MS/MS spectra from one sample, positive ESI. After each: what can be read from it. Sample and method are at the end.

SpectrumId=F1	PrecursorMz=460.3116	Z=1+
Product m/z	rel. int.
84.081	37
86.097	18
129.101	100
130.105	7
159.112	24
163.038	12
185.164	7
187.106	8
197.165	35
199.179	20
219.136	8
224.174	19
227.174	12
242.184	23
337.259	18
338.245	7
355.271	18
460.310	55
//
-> Ion C21H42N5O6+, likely [M+H]+ of C21H41N5O6; structure open. Class: Polypeptides. Estimated probability 0.98. Elutes at 73 s.
Peaks:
m/z 460.310 precursor
m/z 355.271 C18H35N4O3+
m/z 338.245 C18H32N3O3+
m/z 242.184 C12H24N3O2+
m/z 227.174 C12H23N2O2+
m/z 224.174 C12H22N3O+
m/z 219.136 C14H19O2+
m/z 199.179 C11H23N2O+
m/z 197.165 C11H21N2O+
m/z 187.106 C8H15N2O3+
m/z 185.164 C10H21N2O+
m/z 163.038 C9H7O3+
m/z 159.112 C7H15N2O2+
m/z 86.097 C5H12N+
m/z 84.081 C5H10N+

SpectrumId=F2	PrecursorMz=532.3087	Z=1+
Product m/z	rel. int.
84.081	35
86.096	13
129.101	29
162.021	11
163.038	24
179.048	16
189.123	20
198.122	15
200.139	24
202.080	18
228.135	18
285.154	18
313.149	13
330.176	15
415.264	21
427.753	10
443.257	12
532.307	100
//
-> Ion C22H42N7O8+, likely [M+H]+ of C22H41N7O8; structure open. Class: Carboxylic acids and derivatives. Estimated probability 0.94. Elutes at 24 s.
Peaks:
m/z 532.307 precursor
m/z 443.257 C19H35N6O6+
m/z 415.264 C18H35N6O5+
m/z 330.176 C13H24N5O5+
m/z 313.149 C13H21N4O5+
m/z 198.122 C9H16N3O2+
m/z 189.123 C8H17N2O3+
m/z 179.048 C13H7O+
m/z 163.038 C9H7O3+
m/z 86.096 C5H12N+
m/z 84.081 C5H10N+

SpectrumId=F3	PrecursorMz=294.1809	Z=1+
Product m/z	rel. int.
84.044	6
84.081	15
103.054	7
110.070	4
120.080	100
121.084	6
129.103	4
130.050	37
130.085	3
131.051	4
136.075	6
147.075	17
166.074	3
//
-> Ion C15H24N3O3+, likely [M+H]+ of C15H23N3O3; structure open. Estimated probability 0.91. Elutes at 26 s.
Peaks:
m/z 147.075 C5H11N2O3+
m/z 130.050 C5H8NO3+
m/z 103.054 C8H7+
m/z 84.081 C5H10N+
m/z 84.044 C4H6NO+
Candidates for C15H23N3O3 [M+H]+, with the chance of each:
phenylalanyllysine, NCCCCC(NC(=O)C(N)Cc1ccccc1)C(=O)O: 0.39
Lysylphenylalanine, NCCCCC(N)C(=O)NC(Cc1ccccc1)C(=O)O: 0.25
NC(CCCCNC(=O)C(N)Cc1ccccc1)C(=O)O: 0.03
something else: 0.33

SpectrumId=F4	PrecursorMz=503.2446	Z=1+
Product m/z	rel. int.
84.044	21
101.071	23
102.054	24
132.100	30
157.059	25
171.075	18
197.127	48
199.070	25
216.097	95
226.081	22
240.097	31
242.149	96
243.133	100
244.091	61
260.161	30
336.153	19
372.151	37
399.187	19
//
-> Ion C20H35N6O9+, likely [M+H]+ of C20H34N6O9; structure open. Estimated probability 0.96. Elutes at 69 s.
Peaks:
m/z 399.187 C17H27N4O7+
m/z 244.091 C9H14N3O5+
m/z 242.149 C11H20N3O3+
m/z 240.097 C10H14N3O4+
m/z 226.081 C9H12N3O4+
m/z 216.097 C8H14N3O4+
m/z 197.127 C10H17N2O2+
m/z 171.075 C7H11N2O3+
m/z 157.059 C6H9N2O3+
m/z 132.100 C6H14NO2+
m/z 102.054 C4H8NO2+
m/z 101.071 C4H9N2O+
m/z 84.044 C4H6NO+

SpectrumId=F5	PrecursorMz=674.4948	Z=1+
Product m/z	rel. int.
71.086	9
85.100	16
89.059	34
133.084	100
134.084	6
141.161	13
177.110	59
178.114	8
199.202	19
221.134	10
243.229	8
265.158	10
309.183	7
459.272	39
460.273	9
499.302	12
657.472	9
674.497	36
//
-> Ion C33H72NO12+, likely [M+NH4]+ of C33H68O12; structure open. Estimated probability 0.95. Elutes at 415 s.
Peaks:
m/z 674.497 precursor
m/z 657.472 C33H69O12+
m/z 459.272 C20H43O11+
m/z 309.183 C21H25O2+
m/z 265.158 C19H21O+
m/z 243.229 C15H31O2+
m/z 221.134 C17H17+
m/z 199.202 C13H27O+
m/z 177.110 C8H17O4+
m/z 141.161 C10H21+
m/z 133.084 C6H13O3+
m/z 89.059 C4H9O2+
m/z 85.100 C6H13+
m/z 71.086 C5H11+
Candidates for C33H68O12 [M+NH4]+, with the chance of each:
CCCCCCCCCCOCC(C)OCCOCCOCCOCCOCCOCCOCCOCCOCCOCCO (in silico): 0.14
something else: 0.86

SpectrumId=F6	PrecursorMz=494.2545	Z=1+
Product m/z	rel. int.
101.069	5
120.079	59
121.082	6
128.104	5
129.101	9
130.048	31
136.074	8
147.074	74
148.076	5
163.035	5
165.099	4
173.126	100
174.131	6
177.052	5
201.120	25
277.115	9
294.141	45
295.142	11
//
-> Ion C23H36N5O7+, likely [M+H]+ of C23H35N5O7; structure open. Class: Polypeptides. Estimated probability 0.98. Elutes at 146 s.
Peaks:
m/z 163.035 C4H7N2O5+
Candidates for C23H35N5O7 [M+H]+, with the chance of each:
CCC(C)C(NC(=O)C(N)CO)C(=O)NC(Cc1ccccc1)C(=O)NC(CCC(N)=O)C(=O)O (in silico): 0.08
CC(C)CC(NC(=O)C(N)CO)C(=O)NC(Cc1ccccc1)C(=O)NC(CCC(N)=O)C(=O)O (in silico): 0.05
something else: 0.87

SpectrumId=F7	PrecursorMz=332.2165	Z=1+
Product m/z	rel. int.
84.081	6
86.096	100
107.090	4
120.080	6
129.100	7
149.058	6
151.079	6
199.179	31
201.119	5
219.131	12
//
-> Ion C15H30N3O5+, likely [M+H]+ of C15H29N3O5; structure open. Estimated probability 0.98. Elutes at 85 s.
Peaks:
m/z 219.131 C9H19N2O4+
m/z 199.179 C11H23N2O+
m/z 149.058 C9H9O2+
m/z 86.096 C5H12N+
m/z 84.081 C5H10N+

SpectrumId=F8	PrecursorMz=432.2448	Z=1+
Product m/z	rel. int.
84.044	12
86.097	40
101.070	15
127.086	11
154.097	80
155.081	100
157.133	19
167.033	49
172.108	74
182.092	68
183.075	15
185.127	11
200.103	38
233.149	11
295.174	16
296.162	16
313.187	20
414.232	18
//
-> Ion C18H34N5O7+, likely [M+H]+ of C18H33N5O7; structure open. Estimated probability 0.96. Elutes at 43 s.
Peaks:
m/z 414.232 C18H32N5O6+
m/z 313.187 C14H25N4O4+
m/z 233.149 C10H21N2O4+
m/z 185.127 C9H17N2O2+
m/z 183.075 C8H11N2O3+
m/z 182.092 C8H12N3O2+
m/z 172.108 C7H14N3O2+
m/z 157.133 C8H17N2O+
m/z 155.081 C7H11N2O2+
m/z 154.097 C7H12N3O+
m/z 127.086 C6H11N2O+
m/z 101.070 C4H9N2O+
m/z 86.097 C5H12N+
m/z 84.044 C4H6NO+
Candidates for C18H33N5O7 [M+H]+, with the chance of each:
CC(C)CC(NC(=O)C(C)NC(=O)C(N)CCC(N)=O)C(=O)NC(C(=O)O)C(C)O (in silico): 0.12
CCC(C)C(NC(=O)C(C)NC(=O)C(N)CCC(N)=O)C(=O)NC(C(=O)O)C(C)O (in silico): 0.04
something else: 0.84

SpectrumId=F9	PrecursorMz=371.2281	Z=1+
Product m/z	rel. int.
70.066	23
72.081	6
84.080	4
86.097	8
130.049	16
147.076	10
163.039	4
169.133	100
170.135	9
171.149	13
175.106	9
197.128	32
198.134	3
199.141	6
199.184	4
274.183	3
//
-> Ion C17H31N4O5+, likely [M+H]+ of C17H30N4O5; structure open. Estimated probability 0.96. Elutes at 61 s.
Peaks:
m/z 199.141 C10H19N2O2+
m/z 197.128 C10H17N2O2+
m/z 175.106 C7H15N2O3+
m/z 171.149 C9H19N2O+
m/z 169.133 C9H17N2O+
m/z 163.039 C9H7O3+
m/z 147.076 C5H11N2O3+
m/z 130.049 C5H8NO3+
m/z 86.097 C5H12N+
m/z 72.081 C4H10N+
m/z 70.066 C4H8N+
Candidates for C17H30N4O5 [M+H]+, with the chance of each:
CC(C)C(NC(=O)C1CCCN1)C(=O)NC(C(=O)NCC(=O)O)C(C)C (in silico): 0.09
CC(C)C(NC(=O)CNC(=O)C(NC(=O)C1CCCN1)C(C)C)C(=O)O (in silico): 0.04
something else: 0.87

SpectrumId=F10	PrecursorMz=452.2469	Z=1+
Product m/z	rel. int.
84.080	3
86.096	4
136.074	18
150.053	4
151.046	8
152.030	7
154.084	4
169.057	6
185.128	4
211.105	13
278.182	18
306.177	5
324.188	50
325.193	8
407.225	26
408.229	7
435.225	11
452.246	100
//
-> Ion C19H35N5NaO6+, likely [M+Na]+ of C19H35N5O6; structure open. Estimated probability 0.93. Elutes at 80 s.
Peaks:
m/z 452.246 precursor
m/z 407.225 C18H32N4NaO5+
m/z 86.096 C5H12N+
m/z 84.080 C5H10N+

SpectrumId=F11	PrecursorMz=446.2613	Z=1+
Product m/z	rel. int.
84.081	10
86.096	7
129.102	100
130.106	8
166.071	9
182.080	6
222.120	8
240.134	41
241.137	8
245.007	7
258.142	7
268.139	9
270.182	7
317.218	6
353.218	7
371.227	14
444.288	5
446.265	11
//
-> Ion C19H36N5O7+, likely [M+H]+ of C19H35N5O7; structure open. Estimated probability 0.90. Elutes at 26 s.
Peaks:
m/z 371.227 C17H31N4O5+
m/z 353.218 C17H29N4O4+
m/z 317.218 C14H29N4O4+
m/z 240.134 C11H18N3O3+
m/z 182.080 C9H12NO3+
m/z 86.096 C5H12N+
m/z 84.081 C5H10N+

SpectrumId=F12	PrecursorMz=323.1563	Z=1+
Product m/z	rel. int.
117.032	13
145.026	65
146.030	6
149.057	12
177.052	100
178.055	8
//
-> Ion C16H23N2O5+, likely [M+H]+ of C16H22N2O5; structure open. Estimated probability 1.00. Elutes at 142 s.
Peaks:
m/z 177.052 C10H9O3+
m/z 149.057 C9H9O2+
m/z 145.026 C9H5O2+
m/z 117.032 C8H5O+
Candidates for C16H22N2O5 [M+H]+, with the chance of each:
Feruloyl lysine, COc1cc(C=CC(=O)NCCCCC(N)C(=O)O)ccc1O (in silico): 0.12
COc1cc(C=CC(=O)NC(CCCCN)C(=O)O)ccc1O (in silico): 0.03
something else: 0.85

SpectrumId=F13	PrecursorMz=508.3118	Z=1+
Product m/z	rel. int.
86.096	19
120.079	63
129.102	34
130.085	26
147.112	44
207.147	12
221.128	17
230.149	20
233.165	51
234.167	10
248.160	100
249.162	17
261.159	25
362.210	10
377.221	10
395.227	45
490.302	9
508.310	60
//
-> Ion C25H42N5O6+, likely [M+H]+ of C25H41N5O6; structure open. Estimated probability 1.00. Elutes at 64 s.
Peaks:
m/z 508.310 precursor
m/z 490.302 C25H40N5O5+
m/z 377.221 C24H29N2O2+
m/z 248.160 C10H22N3O4+
m/z 233.165 C14H21N2O+
m/z 230.149 C10H20N3O3+
m/z 221.128 C12H17N2O2+
m/z 207.147 C12H19N2O+
m/z 147.112 C6H15N2O2+
m/z 130.085 C6H12NO2+
m/z 86.096 C5H12N+
Candidates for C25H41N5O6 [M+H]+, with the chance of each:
CCC(C)C(N)C(=O)NC(Cc1ccccc1)C(=O)NC(C(=O)NC(CCCCN)C(=O)O)C(C)O (in silico): 0.12
something else: 0.88

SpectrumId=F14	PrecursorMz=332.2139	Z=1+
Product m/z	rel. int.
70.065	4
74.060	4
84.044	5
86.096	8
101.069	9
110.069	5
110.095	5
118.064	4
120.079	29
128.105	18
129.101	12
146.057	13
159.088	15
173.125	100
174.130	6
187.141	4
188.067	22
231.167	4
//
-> Ion C15H30N3O5+, likely [M+H]+ of C15H29N3O5; structure open. Estimated probability 0.97. Elutes at 141 s.
Peaks:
m/z 231.167 C11H23N2O3+
m/z 187.141 C9H19N2O2+
m/z 173.125 C8H17N2O2+
m/z 146.057 C9H8NO+
m/z 128.105 C7H14NO+
m/z 118.064 C8H8N+
m/z 110.095 C7H12N+
m/z 110.069 C5H8N3+
m/z 101.069 C4H9N2O+
m/z 86.096 C5H12N+
m/z 84.044 C4H6NO+
m/z 74.060 C3H8NO+
m/z 70.065 C4H8N+
Candidates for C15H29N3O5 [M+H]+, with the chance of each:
Thr-Val-Leu, CC(C)CC(NC(=O)C(NC(=O)C(N)C(C)O)C(C)C)C(=O)O: 0.13
Thr-Val-Ile, CCC(C)C(NC(=O)C(NC(=O)C(N)C(C)O)C(C)C)C(=O)O: 0.07
something else: 0.80

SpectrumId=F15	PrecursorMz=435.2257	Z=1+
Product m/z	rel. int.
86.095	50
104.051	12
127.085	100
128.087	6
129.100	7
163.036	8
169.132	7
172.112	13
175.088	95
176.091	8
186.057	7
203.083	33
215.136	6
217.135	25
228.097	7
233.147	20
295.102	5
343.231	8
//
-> Ion C18H35N4O6S+, likely [M+H]+ of C18H34N4O6S; structure open. Estimated probability 0.95. Elutes at 132 s.
Peaks:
m/z 343.231 C16H31N4O4+
m/z 295.102 C9H19N4O5S+
m/z 233.147 C10H21N2O4+
m/z 217.135 C10H21N2OS+
m/z 215.136 C10H19N2O3+
m/z 186.057 C8H12NO2S+
m/z 175.088 C7H15N2OS+
m/z 169.132 C9H17N2O+
m/z 127.085 C6H11N2O+
m/z 104.051 C4H10NS+
m/z 86.095 C5H12N+
Candidates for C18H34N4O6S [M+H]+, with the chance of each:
CSCCC(NC(=O)C(C)N)C(=O)NC(CC(C)C)C(=O)NC(C(=O)O)C(C)O (in silico): 0.09
CCC(C)C(NC(=O)C(CCSC)NC(=O)C(C)N)C(=O)NC(C(=O)O)C(C)O (in silico): 0.04
something else: 0.87

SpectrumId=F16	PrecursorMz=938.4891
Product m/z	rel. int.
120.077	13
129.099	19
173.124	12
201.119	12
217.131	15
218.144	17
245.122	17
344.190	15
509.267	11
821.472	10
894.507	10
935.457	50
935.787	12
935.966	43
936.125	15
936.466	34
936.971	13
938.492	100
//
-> No confident match or formula. Elutes at 255 s.

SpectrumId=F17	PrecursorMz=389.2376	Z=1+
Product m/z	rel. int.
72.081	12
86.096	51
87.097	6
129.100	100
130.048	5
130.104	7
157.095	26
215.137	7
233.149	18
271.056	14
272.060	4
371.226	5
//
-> Ion C17H33N4O6+, likely [M+H]+ of C17H32N4O6; structure open. Estimated probability 0.93. Elutes at 117 s.
Peaks:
m/z 371.226 C17H31N4O5+
m/z 233.149 C10H21N2O4+
m/z 215.137 C10H19N2O3+
m/z 157.095 C7H13N2O2+
m/z 86.096 C5H12N+
m/z 72.081 C4H10N+

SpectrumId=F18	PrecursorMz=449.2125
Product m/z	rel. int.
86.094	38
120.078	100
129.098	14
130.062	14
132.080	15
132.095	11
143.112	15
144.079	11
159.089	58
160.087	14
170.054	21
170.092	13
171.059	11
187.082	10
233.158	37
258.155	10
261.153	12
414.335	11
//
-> Not annotated. Elutes at 231 s.

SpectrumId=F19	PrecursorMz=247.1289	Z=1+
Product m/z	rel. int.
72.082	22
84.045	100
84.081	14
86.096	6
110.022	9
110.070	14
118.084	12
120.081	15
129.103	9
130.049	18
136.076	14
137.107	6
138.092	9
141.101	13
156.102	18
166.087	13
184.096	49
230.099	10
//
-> Ion C10H19N2O5+, likely [M+H]+ of C10H18N2O5; structure open. Estimated probability 0.96. Elutes at 28 s.
Peaks:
m/z 230.099 C10H16NO5+
m/z 184.096 C9H14NO3+
m/z 166.087 C9H12NO2+
m/z 156.102 C8H14NO2+
m/z 141.101 C7H13N2O+
m/z 138.092 C8H12NO+
m/z 137.107 C8H13N2+
m/z 130.049 C5H8NO3+
m/z 118.084 C5H12NO2+
m/z 110.022 C5H4NO2+
m/z 86.096 C5H12N+
m/z 84.081 C5H10N+
m/z 84.045 C4H6NO+
m/z 72.082 C4H10N+
Candidates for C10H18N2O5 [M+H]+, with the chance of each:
gamma-glutamylvaline, CC(C)C(NC(=O)CCC(N)C(=O)O)C(=O)O: 0.45
2-amino-5-[[(1S)-1-carboxybutyl]amino]-5-oxopentanoic acid, CCCC(NC(=O)CCC(N)C(=O)O)C(=O)O: 0.05
something else: 0.50

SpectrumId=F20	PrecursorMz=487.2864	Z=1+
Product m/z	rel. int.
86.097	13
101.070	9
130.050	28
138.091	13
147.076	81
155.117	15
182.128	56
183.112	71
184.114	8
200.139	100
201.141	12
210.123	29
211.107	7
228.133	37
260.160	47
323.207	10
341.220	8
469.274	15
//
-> Ion C21H39N6O7+, likely [M+H]+ of C21H38N6O7; structure open. Estimated probability 0.97. Elutes at 67 s.
Peaks:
m/z 469.274 C21H37N6O6+
m/z 260.160 C11H22N3O4+
m/z 228.133 C10H18N3O3+
m/z 211.107 C10H15N2O3+
m/z 210.123 C10H16N3O2+
m/z 200.139 C9H18N3O2+
m/z 183.112 C9H15N2O2+
m/z 182.128 C9H16N3O+
m/z 155.117 C8H15N2O+
m/z 147.076 C5H11N2O3+
m/z 138.091 C8H12NO+
m/z 130.050 C5H8NO3+
m/z 101.070 C4H9N2O+
m/z 86.097 C5H12N+
Candidates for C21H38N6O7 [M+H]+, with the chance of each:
CC(C)CC(NC(=O)C(NC(=O)C(N)CCC(N)=O)C(C)C)C(=O)NC(CCC(N)=O)C(=O)O (in silico): 0.11
CCC(C)C(NC(=O)C(NC(=O)C(N)CCC(N)=O)C(C)C)C(=O)NC(CCC(N)=O)C(=O)O (in silico): 0.04
something else: 0.85

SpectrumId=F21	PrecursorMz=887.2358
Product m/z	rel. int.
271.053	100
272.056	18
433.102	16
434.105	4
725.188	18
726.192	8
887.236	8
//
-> Unassigned. Elutes at 197 s.

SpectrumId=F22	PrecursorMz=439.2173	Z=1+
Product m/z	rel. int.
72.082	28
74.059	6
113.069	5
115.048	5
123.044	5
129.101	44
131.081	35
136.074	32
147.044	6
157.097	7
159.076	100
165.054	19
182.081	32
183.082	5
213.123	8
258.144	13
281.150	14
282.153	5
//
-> Ion C20H31N4O7+, likely [M+H]+ of C20H30N4O7; structure open. Estimated probability 1.00. Elutes at 85 s.
Peaks:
m/z 258.144 C11H20N3O4+
m/z 213.123 C10H17N2O3+
m/z 182.081 C9H12NO3+
m/z 165.054 C9H9O3+
m/z 159.076 C6H11N2O3+
m/z 157.097 C7H13N2O2+
m/z 147.044 C9H7O2+
m/z 131.081 C5H11N2O2+
m/z 123.044 C7H7O2+
m/z 115.048 C4H7N2O2+
m/z 113.069 C5H9N2O+
m/z 74.059 C3H8NO+
m/z 72.082 C4H10N+
Candidates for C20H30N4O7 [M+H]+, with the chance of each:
CC(C)C(NC(=O)CNC(=O)C(N)C(C)O)C(=O)NC(Cc1ccc(O)cc1)C(=O)O (in silico): 0.18
something else: 0.82

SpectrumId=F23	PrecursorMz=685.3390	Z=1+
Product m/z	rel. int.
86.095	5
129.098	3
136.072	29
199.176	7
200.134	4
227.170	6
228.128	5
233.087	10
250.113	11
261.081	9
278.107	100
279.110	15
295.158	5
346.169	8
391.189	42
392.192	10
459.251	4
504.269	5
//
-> Formula C37H42F2N8O3 ([M+H]+), rings plus double bonds: 20. No structure assigned. Elutes at 217 s.
Peaks:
m/z 250.113 C13H14F2N3+
m/z 228.128 C11H16F2N3+
m/z 227.170 C8H19N8+
m/z 86.095 C5H12N+

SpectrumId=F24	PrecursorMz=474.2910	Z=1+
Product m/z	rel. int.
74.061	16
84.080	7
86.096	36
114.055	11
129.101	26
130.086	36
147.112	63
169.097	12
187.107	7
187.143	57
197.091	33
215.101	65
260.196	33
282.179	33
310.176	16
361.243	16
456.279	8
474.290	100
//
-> Ion C21H40N5O7+, likely [M+H]+ of C21H39N5O7; structure open. Estimated probability 0.99. Elutes at 73 s.
Peaks:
m/z 474.290 precursor
m/z 456.279 C21H38N5O6+
m/z 361.243 C16H33N4O5+
m/z 282.179 C14H24N3O3+
m/z 260.196 C12H26N3O3+
m/z 215.101 C9H15N2O4+
m/z 197.091 C9H13N2O3+
m/z 187.143 C9H19N2O2+
m/z 187.107 C8H15N2O3+
m/z 169.097 C8H13N2O2+
m/z 147.112 C6H15N2O2+
m/z 130.086 C6H12NO2+
m/z 114.055 C5H8NO2+
m/z 86.096 C5H12N+
m/z 84.080 C5H10N+
m/z 74.061 C3H8NO+
Candidates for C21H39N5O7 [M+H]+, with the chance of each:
CC(=O)NC(C)C(=O)NC(C(=O)NC(CC(C)C)C(=O)NC(CCCCN)C(=O)O)C(C)O (in silico): 0.13
something else: 0.87

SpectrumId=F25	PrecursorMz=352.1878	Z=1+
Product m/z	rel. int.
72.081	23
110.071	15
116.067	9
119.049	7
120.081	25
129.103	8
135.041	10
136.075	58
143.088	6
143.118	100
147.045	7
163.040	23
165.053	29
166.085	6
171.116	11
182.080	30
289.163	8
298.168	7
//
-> Ion C17H26N3O5+, likely [M+H]+ of C17H25N3O5; structure open. Class: Polypeptides. Estimated probability 0.94. Elutes at 74 s.
Peaks:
m/z 182.080 C9H12NO3+
m/z 171.116 C13H15+
m/z 166.085 C9H12NO2+
m/z 165.053 C9H9O3+
m/z 147.045 C9H7O2+
m/z 143.118 C7H15N2O+
m/z 119.049 C8H7O+
m/z 110.071 C5H8N3+
m/z 72.081 C4H10N+
Candidates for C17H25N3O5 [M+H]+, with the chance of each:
Ala-Val-Tyr, CC(N)C(=O)NC(C(=O)NC(Cc1ccc(O)cc1)C(=O)O)C(C)C: 0.51
Val-Ala-Tyr, CC(NC(=O)C(N)C(C)C)C(=O)NC(Cc1ccc(O)cc1)C(=O)O: 0.10
Gly-Leu-Tyr, CC(C)CC(NC(=O)CN)C(=O)NC(Cc1ccc(O)cc1)C(=O)O: 0.08
something else: 0.31

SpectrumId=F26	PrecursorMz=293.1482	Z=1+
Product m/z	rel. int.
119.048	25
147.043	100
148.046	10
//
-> Ion C15H21N2O4+, likely [M+H]+ of C15H20N2O4; structure open. Estimated probability 0.99. Elutes at 98 s.
Peaks:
m/z 147.043 C9H7O2+
m/z 119.048 C8H7O+
Candidates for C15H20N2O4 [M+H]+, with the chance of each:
NC(CCCCNC(=O)C=Cc1ccc(O)cc1)C(=O)O (in silico): 0.14
something else: 0.86

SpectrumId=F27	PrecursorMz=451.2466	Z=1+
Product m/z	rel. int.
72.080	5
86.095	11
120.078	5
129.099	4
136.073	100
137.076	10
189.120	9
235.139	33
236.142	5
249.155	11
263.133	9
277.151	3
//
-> Ion C22H35N4O6+, likely [M+H]+ of C22H34N4O6; structure open. Class: Polypeptides. Estimated probability 1.00. Elutes at 165 s.
Peaks:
m/z 263.133 C9H19N4O5+
m/z 249.155 C9H21N4O4+
m/z 235.139 C8H19N4O4+
m/z 86.095 C5H12N+
m/z 72.080 C4H10N+

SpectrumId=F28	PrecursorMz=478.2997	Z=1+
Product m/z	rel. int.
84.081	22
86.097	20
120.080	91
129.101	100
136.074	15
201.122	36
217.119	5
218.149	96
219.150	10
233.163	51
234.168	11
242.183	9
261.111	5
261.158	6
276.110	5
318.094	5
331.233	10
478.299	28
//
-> Ion C24H40N5O5+, likely [M+H]+ of C24H39N5O5; structure open. Estimated probability 0.99. Elutes at 111 s.
Peaks:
m/z 478.299 precursor
m/z 276.110 C12H14N5O3+
m/z 261.158 C15H21N2O2+
m/z 242.183 C12H24N3O2+
m/z 233.163 C14H21N2O+
m/z 218.149 C9H20N3O3+
m/z 201.122 C9H17N2O3+
m/z 86.097 C5H12N+
m/z 84.081 C5H10N+
Candidates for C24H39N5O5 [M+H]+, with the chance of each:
CCC(C)C(NC(=O)C(N)Cc1ccccc1)C(=O)NC(CCCCN)C(=O)NC(C)C(=O)O (in silico): 0.13
CC(C)CC(NC(=O)C(N)Cc1ccccc1)C(=O)NC(CCCCN)C(=O)NC(C)C(=O)O (in silico): 0.07
something else: 0.80

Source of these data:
Organism or sample type: Solanum tuberosum
Mass spectrometer: maXis
Preparation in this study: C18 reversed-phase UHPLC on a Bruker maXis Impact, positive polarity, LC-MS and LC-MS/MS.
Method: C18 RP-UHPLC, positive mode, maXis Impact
Title: Food potato 2018
